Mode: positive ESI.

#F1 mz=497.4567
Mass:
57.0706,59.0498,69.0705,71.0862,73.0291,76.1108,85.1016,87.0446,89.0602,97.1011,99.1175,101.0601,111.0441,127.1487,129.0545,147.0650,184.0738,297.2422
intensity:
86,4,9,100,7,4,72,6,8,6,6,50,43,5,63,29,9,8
Fragment formulas: 85.1016 C6H13+, 71.0862 C5H11+, 57.0706 C4H9+. Composition C31H61O4+; not identified further. Class: Fatty Acyls. It comes off at 665 s.

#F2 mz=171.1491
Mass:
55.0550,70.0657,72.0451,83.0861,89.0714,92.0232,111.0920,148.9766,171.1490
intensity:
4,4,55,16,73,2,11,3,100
Main product ions: 89.0714 C3H9N2O+, 83.0861 C6H11+, 72.0451 C3H6NO+. Ion C9H19N2O+, likely [M+H]+ of C9H18N2O; structure open. It comes off at 666 s.
Candidates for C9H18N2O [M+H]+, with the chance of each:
- 0.28 3-Cyclohexyl-1,1-dimethylurea, CN(C)C(=O)NC1CCCCC1
- 0.72 other

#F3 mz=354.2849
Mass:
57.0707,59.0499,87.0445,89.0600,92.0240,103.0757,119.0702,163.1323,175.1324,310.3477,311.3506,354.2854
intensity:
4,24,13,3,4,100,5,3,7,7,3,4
Peaks explained: 103.0757 C5H11O2+, 59.0499 C3H7O+. Ion C17H40NO6+, likely [M+NH4]+ of C17H36O6; structure open. Class: Organooxygen compounds. It comes off at 667 s.
Candidates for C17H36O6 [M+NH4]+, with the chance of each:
- 0.42 CCCCOCCOCCOCOCCOCCOCCCC
- 0.58 other

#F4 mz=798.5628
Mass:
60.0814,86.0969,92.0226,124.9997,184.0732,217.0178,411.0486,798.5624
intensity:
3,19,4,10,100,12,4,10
Peaks explained: 184.0732 C5H15NO4P+, 124.9997 C2H6O4P+, 86.0969 C5H12N+. Lipid PC 36:4;O (C44H80NO9P, [M+H]+); chains and positions are not fixed. It comes off at 667 s.

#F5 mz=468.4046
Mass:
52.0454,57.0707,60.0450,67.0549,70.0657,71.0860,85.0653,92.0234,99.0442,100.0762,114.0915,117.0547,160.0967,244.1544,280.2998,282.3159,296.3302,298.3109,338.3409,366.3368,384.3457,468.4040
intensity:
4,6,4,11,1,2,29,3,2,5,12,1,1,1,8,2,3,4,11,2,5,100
Fragments: 280.2998 C19H38N+, 114.0915 C6H12NO+, 85.0653 C5H9O+, 67.0549 C5H7+. C28H54NO4+ fits the precursor and fragments; [M+H]+ of C28H53NO4. Structure not assigned. It comes off at 670 s.

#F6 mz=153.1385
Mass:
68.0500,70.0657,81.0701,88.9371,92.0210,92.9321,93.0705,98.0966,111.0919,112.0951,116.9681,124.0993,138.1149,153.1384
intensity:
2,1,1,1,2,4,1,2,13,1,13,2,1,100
Composition C9H17N2+; not identified further. It comes off at 671 s.

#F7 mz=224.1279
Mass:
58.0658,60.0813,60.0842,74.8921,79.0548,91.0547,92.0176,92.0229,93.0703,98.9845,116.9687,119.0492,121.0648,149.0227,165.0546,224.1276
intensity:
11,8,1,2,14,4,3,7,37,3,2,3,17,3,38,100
Composition C12H18NO3+; not identified further. It comes off at 671 s.
Candidates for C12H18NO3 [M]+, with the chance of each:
- 0.10 tyrosine betaine, C[N+](C)(C)C(Cc1ccc(O)cc1)C(=O)O
- 0.05 C[N+](C)(C)CC(OC(=O)O)c1ccccc1 (in silico)
- 0.85 other

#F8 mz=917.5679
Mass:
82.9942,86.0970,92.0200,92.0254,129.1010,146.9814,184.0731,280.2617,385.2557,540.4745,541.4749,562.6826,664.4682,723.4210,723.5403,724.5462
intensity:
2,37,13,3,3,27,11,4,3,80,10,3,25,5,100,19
No annotation. It comes off at 673 s.

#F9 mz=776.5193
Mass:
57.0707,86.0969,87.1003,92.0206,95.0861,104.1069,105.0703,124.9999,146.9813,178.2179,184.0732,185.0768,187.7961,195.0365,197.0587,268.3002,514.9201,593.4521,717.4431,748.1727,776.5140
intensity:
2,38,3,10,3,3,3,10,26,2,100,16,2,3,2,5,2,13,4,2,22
Fragment formulas: 268.3002 C18H38N+, 146.9813 C2H5NaO4P+, 86.0969 C5H12N+. Composition C42H76NNaO8P+; not identified further. Class: Glycerophospholipids. It comes off at 675 s.

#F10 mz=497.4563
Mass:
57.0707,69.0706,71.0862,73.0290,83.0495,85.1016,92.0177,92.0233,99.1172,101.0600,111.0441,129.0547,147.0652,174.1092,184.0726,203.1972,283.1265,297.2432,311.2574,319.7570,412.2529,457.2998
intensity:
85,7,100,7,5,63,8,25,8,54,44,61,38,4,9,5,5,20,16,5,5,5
Peaks explained: 129.0547 C6H9O3+, 85.1016 C6H13+, 71.0862 C5H11+, 57.0707 C4H9+. Composition C31H61O4+; not identified further. Class: Fatty Acyls. It comes off at 675 s.

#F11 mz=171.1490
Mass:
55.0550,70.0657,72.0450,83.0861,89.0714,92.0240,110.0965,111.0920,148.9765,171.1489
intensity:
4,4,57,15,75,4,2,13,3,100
Ion C9H19N2O+, likely [M+H]+ of C9H18N2O; structure open. It comes off at 676 s.
Candidates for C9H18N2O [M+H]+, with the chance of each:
- 0.28 3-Cyclohexyl-1,1-dimethylurea, CN(C)C(=O)NC1CCCCC1
- 0.72 other

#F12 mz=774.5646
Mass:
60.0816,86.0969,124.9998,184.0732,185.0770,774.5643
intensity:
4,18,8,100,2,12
Fragment formulas: 184.0732 C5H15NO4P+, 124.9998 C2H6O4P+, 86.0969 C5H12N+. Composition C42H81NO9P+; not identified further. Class: Glycerophospholipids. It comes off at 676 s.

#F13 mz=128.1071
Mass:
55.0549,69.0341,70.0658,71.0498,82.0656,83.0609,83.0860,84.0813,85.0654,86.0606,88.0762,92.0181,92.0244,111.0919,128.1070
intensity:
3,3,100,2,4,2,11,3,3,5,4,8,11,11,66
Main product ions: 86.0606 C4H8NO+, 83.0860 C6H11+, 70.0658 C4H8N+. Composition C7H14NO+; not identified further. It comes off at 676 s.

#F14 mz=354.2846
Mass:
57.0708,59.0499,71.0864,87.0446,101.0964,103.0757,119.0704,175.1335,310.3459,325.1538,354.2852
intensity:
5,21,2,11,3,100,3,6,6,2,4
Peaks explained: 103.0757 C5H11O2+, 87.0446 C4H7O2+, 59.0499 C3H7O+. Ion C17H40NO6+, likely [M+NH4]+ of C17H36O6; structure open. Class: Organooxygen compounds. It comes off at 677 s.
Candidates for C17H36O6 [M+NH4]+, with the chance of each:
- 0.42 CCCCOCCOCCOCOCCOCCOCCCC
- 0.58 other

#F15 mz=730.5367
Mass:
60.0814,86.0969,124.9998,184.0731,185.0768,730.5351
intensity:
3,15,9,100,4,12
Peaks explained: 184.0731 C5H15NO4P+, 86.0969 C5H12N+. [M+H]+ of PC 32:2, C40H76NO8P (rule-based lipid annotation). Sum composition; the individual chains are not resolved. It comes off at 677 s.

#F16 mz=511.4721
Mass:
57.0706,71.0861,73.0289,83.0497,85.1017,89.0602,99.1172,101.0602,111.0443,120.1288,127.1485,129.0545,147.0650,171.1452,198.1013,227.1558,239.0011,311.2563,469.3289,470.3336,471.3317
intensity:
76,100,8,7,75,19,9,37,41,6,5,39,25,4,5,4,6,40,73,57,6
Fragments: 129.0545 C6H9O3+, 111.0443 C6H7O2+, 101.0602 C5H9O2+, 85.1017 C6H13+, 71.0861 C5H11+, 57.0706 C4H9+. Composition C32H63O4+; not identified further. Class: Fatty Acyls. It comes off at 678 s.

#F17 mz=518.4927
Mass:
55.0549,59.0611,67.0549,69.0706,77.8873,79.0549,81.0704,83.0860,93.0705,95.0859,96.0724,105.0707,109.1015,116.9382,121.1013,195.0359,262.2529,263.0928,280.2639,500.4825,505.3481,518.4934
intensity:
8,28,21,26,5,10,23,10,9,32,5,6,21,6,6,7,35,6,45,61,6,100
Fragments: 500.4825 C34H62NO+, 280.2639 C18H34NO+, 262.2529 C18H32N+, 95.0859 C7H11+, 81.0704 C6H9+, 69.0706 C5H9+. Composition C34H64NO2+; not identified further. It comes off at 678 s.

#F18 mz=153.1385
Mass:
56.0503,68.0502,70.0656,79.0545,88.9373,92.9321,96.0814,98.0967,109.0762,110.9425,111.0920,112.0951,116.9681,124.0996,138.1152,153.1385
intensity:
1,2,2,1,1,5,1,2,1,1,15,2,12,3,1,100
Assigned ions: 111.0920 C6H11N2+, 98.0967 C6H12N+, 96.0814 C6H10N+, 70.0656 C4H8N+, 68.0502 C4H6N+, 56.0503 C3H6N+. Composition C9H17N2+; not identified further. It comes off at 680 s.

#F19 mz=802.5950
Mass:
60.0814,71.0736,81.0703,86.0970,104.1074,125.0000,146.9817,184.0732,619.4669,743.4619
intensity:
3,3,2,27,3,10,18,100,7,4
Fragment formulas: 184.0732 C5H15NO4P+, 125.0000 C2H6O4P+, 86.0970 C5H12N+. Lipid PC 36:2;O (C44H84NO9P, [M+H]+); chains and positions are not fixed. It comes off at 680 s.

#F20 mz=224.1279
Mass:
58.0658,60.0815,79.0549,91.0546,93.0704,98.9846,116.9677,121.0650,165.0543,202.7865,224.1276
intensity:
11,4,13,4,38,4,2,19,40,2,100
Main product ions: 165.0543 C9H9O3+, 121.0650 C8H9O+, 93.0704 C7H9+. Composition C12H18NO3+; not identified further. It comes off at 683 s.
Candidates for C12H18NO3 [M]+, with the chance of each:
- 0.10 tyrosine betaine, C[N+](C)(C)C(Cc1ccc(O)cc1)C(=O)O
- 0.05 C[N+](C)(C)CC(OC(=O)O)c1ccccc1 (in silico)
- 0.85 other

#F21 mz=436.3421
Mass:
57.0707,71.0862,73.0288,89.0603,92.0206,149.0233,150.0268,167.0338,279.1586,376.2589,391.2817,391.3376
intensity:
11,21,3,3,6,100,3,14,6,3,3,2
Assigned ions: 149.0233 C8H5O3+, 71.0862 C5H11+. Ion C26H46NO4+, likely [M+NH4]+ of C26H42O4; structure open. Class: Benzene and substituted derivatives. It comes off at 683 s.
Candidates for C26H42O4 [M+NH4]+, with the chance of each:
- 0.11 Dinonyl phthalate, CCCCCCCCCOC(=O)c1ccccc1C(=O)OCCCCCCCCC
- 0.05 Octyl decyl phthalate, CCCCCCCCCCOC(=O)c1ccccc1C(=O)OCCCCCCCC
- 0.04 1-O-heptyl 2-O-undecyl benzene-1,2-dicarboxylate, CCCCCCCCCCCOC(=O)c1ccccc1C(=O)OCCCCCCC
- 0.03 bis(2-ethylheptyl) benzene-1,2-dicarboxylate, CCCCCC(CC)COC(=O)c1ccccc1C(=O)OCC(CC)CCCCC
- 0.77 other

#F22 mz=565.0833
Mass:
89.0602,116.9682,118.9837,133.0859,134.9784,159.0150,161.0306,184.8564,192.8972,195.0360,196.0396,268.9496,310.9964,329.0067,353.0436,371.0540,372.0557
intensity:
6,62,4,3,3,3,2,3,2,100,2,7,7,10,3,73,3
Unassigned. It comes off at 684 s.

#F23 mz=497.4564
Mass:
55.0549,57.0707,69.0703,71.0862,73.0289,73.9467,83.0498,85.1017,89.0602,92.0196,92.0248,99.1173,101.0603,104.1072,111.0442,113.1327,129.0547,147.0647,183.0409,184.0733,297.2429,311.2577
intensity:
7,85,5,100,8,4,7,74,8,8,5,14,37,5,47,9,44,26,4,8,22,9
Main product ions: 111.0442 C6H7O2+, 85.1017 C6H13+, 71.0862 C5H11+, 57.0707 C4H9+. Composition C31H61O4+; not identified further. Class: Fatty Acyls. It comes off at 685 s.

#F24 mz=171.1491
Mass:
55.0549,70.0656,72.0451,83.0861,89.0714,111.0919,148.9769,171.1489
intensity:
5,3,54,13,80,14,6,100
Peaks explained: 111.0919 C6H11N2+, 89.0714 C3H9N2O+, 83.0861 C6H11+, 72.0451 C3H6NO+. Ion C9H19N2O+, likely [M+H]+ of C9H18N2O; structure open. It comes off at 686 s.
Candidates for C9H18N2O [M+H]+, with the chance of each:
- 0.28 3-Cyclohexyl-1,1-dimethylurea, CN(C)C(=O)NC1CCCCC1
- 0.72 other

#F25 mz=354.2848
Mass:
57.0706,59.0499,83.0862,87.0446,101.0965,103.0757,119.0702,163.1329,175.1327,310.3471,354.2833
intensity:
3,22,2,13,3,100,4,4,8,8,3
Peaks explained: 175.1327 C9H19O3+, 103.0757 C5H11O2+, 87.0446 C4H7O2+, 59.0499 C3H7O+. Ion C17H40NO6+, likely [M+NH4]+ of C17H36O6; structure open. Class: Organooxygen compounds. It comes off at 686 s.
Candidates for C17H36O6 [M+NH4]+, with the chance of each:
- 0.42 CCCCOCCOCCOCOCCOCCOCCCC
- 0.58 other

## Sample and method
Source: Homo sapiens
MS platform: Q-Exactive MS
Study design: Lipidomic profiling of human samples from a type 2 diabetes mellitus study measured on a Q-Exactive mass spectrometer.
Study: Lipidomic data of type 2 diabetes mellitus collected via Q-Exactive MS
